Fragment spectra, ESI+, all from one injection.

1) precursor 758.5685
(758.572,6.3) = C42H81NO8P+ precursor,
(617.524,2.9),
(184.073,100.0) = C5H15NO4P+,
(86.097,3.7)
Call: Lipid PC 34:2 (C42H80NO8P, [M+H]+); chains and positions are not fixed. (p = 0.99). Retention time: 432 s. CE 25.

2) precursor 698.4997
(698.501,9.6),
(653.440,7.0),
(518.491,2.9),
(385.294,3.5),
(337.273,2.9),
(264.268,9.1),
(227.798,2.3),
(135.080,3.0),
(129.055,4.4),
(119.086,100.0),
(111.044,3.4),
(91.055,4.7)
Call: Not annotated. Retention time: 419 s. CE 25.

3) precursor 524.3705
(524.370,42.6) = C26H55NO7P+ precursor,
(506.359,13.8),
(341.305,2.8),
(268.214,5.0),
(267.209,5.2) = C13H32O3P+,
(184.073,100.0) = C5H15NO4P+,
(104.107,74.9) = C5H14NO+,
(86.097,5.8) = C5H12N+
Call: lysophosphatidylcholine; LPC 18:0; C26H54NO7P; [M+H]+. Retention time: 427 s. CE 25.

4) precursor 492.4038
(301.219,30.1),
(220.978,14.6),
(149.023,65.4) = C8H5O3+,
(102.128,46.2),
(85.102,100.0) = C6H13+,
(76.951,12.0)
Call: Composition C30H54NO4+; not identified further. (p = 0.98). Retention time: 419 s. CE 25.

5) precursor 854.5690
(854.567,6.2) = C50H81NO8P+ precursor,
(184.073,100.0) = C5H15NO4P+,
(125.000,2.2),
(86.097,5.1) = C5H12N+
Call: Lipid PC 42:10 (C50H80NO8P, [M+H]+); chains and positions are not fixed. (p = 0.98). Retention time: 430 s. CE 25.

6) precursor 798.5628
(798.562,5.9) = C44H81NO9P+ precursor,
(780.551,3.4),
(184.073,100.0) = C5H15NO4P+,
(86.097,4.8) = C5H12N+
Call: Lipid PC 36:4;O (C44H80NO9P, [M+H]+); chains and positions are not fixed. (p = 0.98). Retention time: 420 s. CE 25.

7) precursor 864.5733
(805.497,16.6),
(681.507,17.8) = C36H74O9P+ loss of C12H9NO,
(389.304,100.0) = C25H41O3+,
(387.288,29.3),
(385.273,23.7),
(365.304,39.4),
(363.288,37.7),
(361.272,47.0),
(184.073,66.7) = C5H15NO4P+,
(121.101,8.3) = C9H13+,
(119.085,8.4) = C9H11+,
(107.086,8.1) = C8H11+,
(95.086,14.1) = C7H11+,
(81.070,13.5) = C6H9+
Call: Likely formula C48H82NO10P ([M+H]+, ion C48H83NO10P+). Likely class: Glycerophospholipids. (p = 0.92). Retention time: 420 s. CE 25.

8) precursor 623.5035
(623.503,100.0) = C41H67O4+ precursor,
(131.085,12.8) = C10H11+,
(123.117,10.4) = C9H15+,
(119.086,12.7) = C9H11+,
(117.070,10.1) = C9H9+,
(109.101,14.8) = C8H13+,
(105.070,12.0) = C8H9+,
(95.086,24.3) = C7H11+,
(93.070,15.5) = C7H9+,
(91.055,19.0) = C7H7+,
(85.102,11.4) = C6H13+,
(83.086,10.1) = C6H11+,
(81.070,22.7) = C6H9+,
(79.055,13.9) = C6H7+
Call: Likely formula C41H68O5 ([M+H-H2O]+, ion C41H67O4+). Likely class: Glycerolipids. (p = 0.94). Retention time: 429 s. CE 25.

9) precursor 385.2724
(385.272,100.0) = C25H37O3+ precursor,
(339.344,17.6),
(157.100,17.3),
(147.116,18.9),
(131.085,25.5) = C10H11+,
(119.085,33.0) = C9H11+,
(109.065,23.8) = C7H9O+,
(107.085,20.8) = C8H11+,
(105.070,33.5) = C8H9+,
(95.086,35.1) = C7H11+,
(93.070,46.5) = C7H9+,
(91.054,44.4) = C7H7+,
(81.070,37.5) = C6H9+,
(79.055,32.8) = C6H7+
Call: Composition C25H37O3+; not identified further. (p = 1.00). Retention time: 423 s. CE 25.

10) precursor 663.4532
(663.456,10.4) = C42H64O4P+ precursor,
(607.390,38.6) = C38H56O4P+ loss of C4H8,
(551.327,70.5) = C34H48O4P+ loss of C8H16,
(495.265,100.0) = C30H40O4P+ loss of C12H24,
(439.203,22.2) = C26H32O4P+,
(383.139,3.1),
(301.221,3.2),
(184.074,2.1)
Call: [M+H]+, C42H63O4P, CC(C)(C)c1ccc(OP(=O)(Oc2ccc(C(C)(C)C)cc2C(C)(C)C)Oc2ccc(C(C)(C)C)cc2C(C)(C)C)c(C(C)(C)C)c1, Tris(2,4-di-tert-butylphenyl)phosphate [level 2]. Belongs to Organic phosphoric acids and derivatives. Retention time: 419 s. CE 25.

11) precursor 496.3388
(496.339,39.5) = C24H51NO7P+ precursor,
(478.328,13.2) = C24H49NO6P+ loss of H2O,
(313.272,3.3),
(184.073,100.0) = C5H15NO4P+,
(104.107,69.4) = C5H14NO+,
(86.097,4.8) = C5H12N+
Call: Level 3: LPC 16:0 | C24H50NO7P | [M+H]+. Retention time: 418 s. CE 25.

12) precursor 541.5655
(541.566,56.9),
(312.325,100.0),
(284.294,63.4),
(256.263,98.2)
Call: No confident match or formula. Retention time: 427 s. CE 25.

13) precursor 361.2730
(361.273,100.0) = C23H37O3+ precursor,
(203.179,37.1) = C15H23+ loss of C8H14O3,
(133.101,45.4) = C10H13+,
(129.055,40.8) = C6H9O3+,
(121.101,35.3) = C9H13+,
(119.086,58.9) = C9H11+,
(117.070,23.3) = C9H9+,
(107.086,30.7) = C8H11+,
(105.070,42.1) = C8H9+,
(95.086,58.1) = C7H11+,
(93.070,50.3) = C7H9+,
(91.055,58.7) = C7H7+,
(81.070,63.4) = C6H9+,
(79.055,43.0) = C6H7+
Call: Composition C23H37O3+; not identified further. (p = 1.00). Retention time: 425 s. CE 25.

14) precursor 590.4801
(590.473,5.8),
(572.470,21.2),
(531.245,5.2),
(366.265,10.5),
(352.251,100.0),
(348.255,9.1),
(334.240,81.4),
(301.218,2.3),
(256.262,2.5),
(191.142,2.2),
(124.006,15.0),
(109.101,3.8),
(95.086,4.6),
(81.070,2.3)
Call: No confident match or formula. Retention time: 428 s. CE 25.

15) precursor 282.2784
(282.278,100.0) = C18H36NO+ precursor,
(265.252,22.0) = C18H33O+ loss of NH3,
(247.242,25.2) = C18H31+ loss of H2O + NH3,
(135.117,7.0) = C10H15+ loss of C8H21NO,
(128.107,8.8) = C7H14NO+ loss of C11H22,
(123.117,7.0) = C9H15+ loss of C9H21NO,
(114.091,9.1) = C6H12NO+ loss of C12H24,
(111.117,10.0) = C8H15+ loss of C10H21NO,
(109.101,7.6) = C8H13+ loss of C10H23NO,
(100.076,6.2) = C5H10NO+ loss of C13H26,
(97.102,17.0) = C7H13+ loss of C11H23NO,
(95.086,10.5) = C7H11+ loss of C11H25NO,
(83.086,15.9) = C6H11+ loss of C12H25NO,
(81.070,7.5) = C6H9+
Call: [M+H]+ of C18H35NO. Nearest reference: FA 18:1 amide; the fit is partial. (fatty acid amide). Retention time: 420 s. CE 25.

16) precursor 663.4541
(663.454,11.7) = C42H64O4P+ precursor,
(607.390,39.5) = C38H56O4P+ loss of C4H8,
(551.327,70.9) = C34H48O4P+ loss of C8H16,
(495.265,100.0) = C30H40O4P+ loss of C12H24,
(439.203,21.0) = C26H32O4P+,
(383.140,2.8) = C22H24O4P+,
(337.273,2.4)
Call: Putatively Tris(2,4-di-tert-butylphenyl)phosphate (C42H63O4P, [M+H]+): CC(C)(C)c1ccc(OP(=O)(Oc2ccc(C(C)(C)C)cc2C(C)(C)C)Oc2ccc(C(C)(C)C)cc2C(C)(C)C)c(C(C)(C)C)c1. Class: Organic acids and derivatives / Organic phosphoric acids and derivatives. Retention time: 428 s. CE 25.

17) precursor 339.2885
(339.289,100.0) = C21H39O3+ precursor,
(301.217,6.2),
(149.132,5.9) = C11H17+ loss of C10H22O3,
(135.117,9.5) = C10H15+,
(121.101,13.5) = C9H13+,
(111.116,4.8) = C8H15+,
(109.101,11.5) = C8H13+,
(107.086,4.7) = C8H11+,
(97.102,12.7) = C7H13+,
(95.086,15.2) = C7H11+,
(93.070,4.7) = C7H9+,
(85.102,4.1) = C6H13+,
(83.086,16.4) = C6H11+,
(81.070,13.3) = C6H9+
Call: Composition C21H39O3+; not identified further. Likely class: Glycerolipids. Possibly formed in the source. (p = 1.00). Retention time: 422 s. CE 25.

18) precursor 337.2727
(337.273,100.0) = C21H37O3+ precursor,
(263.236,5.3) = C18H31O+ loss of C3H6O2,
(147.116,6.2) = C11H15+ loss of C10H22O3,
(135.117,4.3) = C10H15+,
(133.101,6.0) = C10H13+,
(123.117,7.6) = C9H15+,
(121.101,6.0) = C9H13+,
(109.101,13.6) = C8H13+,
(107.086,6.3) = C8H11+,
(97.102,9.5) = C7H13+,
(95.086,23.6) = C7H11+,
(93.070,6.7) = C7H9+,
(83.086,11.5) = C6H11+,
(81.070,25.1) = C6H9+
Call: Composition C21H37O3+; not identified further. Possibly formed in the source. (p = 1.00). Retention time: 423 s. CE 25.

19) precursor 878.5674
(878.561,3.1) = C52H81NO8P+ precursor,
(184.073,100.0) = C5H15NO4P+,
(125.000,2.7),
(86.097,5.3) = C5H12N+
Call: PC 44:12, C52H80NO8P, [M+H]+; phosphatidylcholine by its class-specific fragments. Retention time: 424 s. CE 25.

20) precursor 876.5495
(876.550,21.2) = C50H80NNaO8P+ precursor,
(817.477,28.1) = C47H71NaO8P+ loss of C3H9N,
(693.484,100.0),
(671.502,4.5),
(603.534,4.4),
(577.517,5.7) = C35H70NaO4+,
(489.237,2.5),
(146.981,24.2) = C2H5NaO4P+,
(86.097,13.4) = C5H12N+,
(77.051,3.2)
Call: Lipid PC 42:10 (C50H80NO8P, [M+Na]+); chains and positions are not fixed. (p = 0.93). Retention time: 433 s. CE 25.

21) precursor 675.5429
(184.073,100.0) = C5H15NO4P+,
(86.097,3.0)
Call: Likely formula C37H75N2O6P ([M+H]+, ion C37H76N2O6P+). (p = 0.96). Retention time: 433 s. CE 25.

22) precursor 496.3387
(496.339,39.7) = C24H51NO7P+ precursor,
(478.328,13.7) = C24H49NO6P+ loss of H2O,
(313.273,2.5),
(258.110,2.3),
(184.073,100.0) = C5H15NO4P+,
(104.107,68.2) = C5H14NO+,
(86.097,5.2) = C5H12N+
Call: Lipid: LPC 16:0 (C24H50NO7P, [M+H]+). Retention time: 432 s. CE 25.

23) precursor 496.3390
(496.338,42.5) = C24H51NO7P+ precursor,
(478.328,14.2) = C24H49NO6P+ loss of H2O,
(313.272,2.9),
(283.174,3.1),
(258.110,2.4),
(184.073,100.0) = C5H15NO4P+,
(133.086,2.1),
(104.107,70.5) = C5H14NO+,
(89.060,2.4),
(86.097,6.1) = C5H12N+
Call: LPC 16:0, C24H50NO7P, [M+H]+; lysophosphatidylcholine by its class-specific fragments. Retention time: 425 s. CE 25.

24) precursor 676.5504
(613.483,67.5) = C39H65O5+ loss of C2H9NO,
(351.253,23.8) = C21H35O4+,
(337.273,48.2) = C21H37O3+,
(301.221,13.5),
(277.216,28.0) = C18H29O2+,
(184.073,34.6) = C9H12O4+•,
(179.143,41.2) = C12H19O+,
(135.116,8.7) = C10H15+,
(109.101,5.8) = C8H13+,
(102.128,5.6),
(95.086,5.7) = C7H11+,
(93.070,8.0) = C7H9+,
(88.112,100.0),
(81.071,6.4) = C6H9+
Call: Level 4: C41H74NO6+. Retention time: 419 s. CE 25.

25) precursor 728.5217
(728.513,6.4),
(184.073,100.0) = C5H15NO4P+,
(86.097,3.8)
Call: Lipid PC 32:3 (C40H74NO8P, [M+H]+); chains and positions are not fixed. (p = 0.97). Retention time: 432 s. CE 25.

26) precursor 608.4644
(608.465,55.2) = C32H67NO7P+ precursor,
(590.454,16.5) = C32H65NO6P+ loss of H2O,
(496.269,4.1),
(425.397,2.4),
(301.234,2.9),
(258.110,2.1),
(184.073,100.0) = C5H15NO4P+,
(109.101,2.2),
(104.107,77.0) = C5H14NO+,
(86.097,5.4) = C5H12N+
Call: [M+H]+ of LPC 24:0, C32H66NO7P (rule-based lipid annotation). Retention time: 422 s. CE 25.

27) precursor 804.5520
(804.550,5.0) = C46H79NO8P+ precursor,
(184.073,100.0) = C5H15NO4P+,
(125.000,2.3),
(86.097,4.6) = C5H12N+
Call: Level 3: PC 38:7 | C46H78NO8P | [M+H]+. Retention time: 430 s. CE 25.

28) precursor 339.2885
(339.289,100.0) = C21H39O3+ precursor,
(301.223,3.8),
(265.251,4.5),
(149.132,4.9) = C11H17+ loss of C10H22O3,
(135.116,10.9) = C10H15+,
(121.101,10.4) = C9H13+,
(111.117,4.7) = C8H15+,
(109.101,9.2) = C8H13+,
(107.085,3.3) = C8H11+,
(97.102,12.6) = C7H13+,
(95.086,14.0) = C7H11+,
(93.070,5.5) = C7H9+,
(83.086,13.0) = C6H11+,
(81.070,14.3) = C6H9+
Call: Composition C21H39O3+; not identified further. Likely class: Glycerolipids. Possibly formed in the source. (p = 1.00). Retention time: 430 s. CE 25.

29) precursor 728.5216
(728.512,5.7),
(184.073,100.0) = C5H15NO4P+,
(86.097,3.4)
Call: Lipid PC 32:3 (C40H74NO8P, [M+H]+); chains and positions are not fixed. (p = 0.97). Retention time: 423 s. CE 25.

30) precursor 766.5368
(766.545,4.8) = C43H77NO8P+ precursor,
(625.518,27.2),
(341.304,22.9),
(341.250,2.8),
(267.211,3.3),
(201.163,8.1) = C15H21+,
(184.073,100.0) = C5H15NO4P+,
(131.085,3.1),
(125.000,2.6),
(102.128,4.8) = C6H16N+,
(95.086,3.7),
(93.070,2.9),
(86.097,4.4) = C5H12N+,
(81.070,3.0)
Call: Composition C43H77NO8P+; not identified further. Likely class: Glycerophospholipids. (p = 1.00). Retention time: 431 s. CE 25.

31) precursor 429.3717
(429.372,71.3) = C29H49O2+ precursor,
(401.341,4.3) = C27H45O2+ loss of C2H4,
(338.340,5.5),
(303.231,4.5),
(233.154,5.0) = C15H21O2+ loss of C14H28,
(219.137,10.3),
(205.122,12.8) = C13H17O2+,
(191.106,11.1) = C12H15O2+,
(177.091,8.6) = C11H13O2+,
(175.112,5.8) = C12H15O+,
(165.091,100.0) = C10H13O2+,
(163.112,20.2) = C11H15O+,
(149.096,7.7) = C10H13O+,
(85.101,5.5) = C6H13+
Call: Composition C29H49O2+; not identified further. Likely class: Prenol lipids. (p = 0.99). Retention time: 426 s. CE 25.

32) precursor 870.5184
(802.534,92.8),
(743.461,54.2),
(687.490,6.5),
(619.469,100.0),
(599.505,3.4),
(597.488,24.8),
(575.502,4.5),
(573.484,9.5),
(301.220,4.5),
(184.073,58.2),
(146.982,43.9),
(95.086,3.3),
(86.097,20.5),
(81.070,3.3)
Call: Unassigned. Retention time: 432 s. CE 25.

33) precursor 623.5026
(623.505,100.0) = C41H67O4+ precursor,
(337.273,78.8) = C21H37O3+,
(203.180,16.5) = C15H23+,
(133.101,21.6) = C10H13+,
(123.117,16.1) = C9H15+,
(121.101,20.3) = C9H13+,
(119.086,25.0) = C9H11+,
(109.101,20.4) = C8H13+,
(105.070,19.6) = C8H9+,
(95.086,42.0) = C7H11+,
(93.070,24.9) = C7H9+,
(91.055,26.5) = C7H7+,
(81.070,44.2) = C6H9+,
(79.055,18.4) = C6H7+
Call: Composition C41H67O4+; not identified further. Likely class: Glycerolipids. (p = 0.97). Retention time: 420 s. CE 25.

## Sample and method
Organism or sample type: Mus musculus
MS platform: Thermo Q Exactive Plus Orbitrap
Study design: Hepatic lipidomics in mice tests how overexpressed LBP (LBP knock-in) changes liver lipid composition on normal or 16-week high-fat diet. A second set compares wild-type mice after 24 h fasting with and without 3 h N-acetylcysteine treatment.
Time: 3 h NAC
Genotype: wild type
Material: liver
Method: positive mode, reversed phase C18
Treatment: 24 h fasting then N-acetylcysteine
Title: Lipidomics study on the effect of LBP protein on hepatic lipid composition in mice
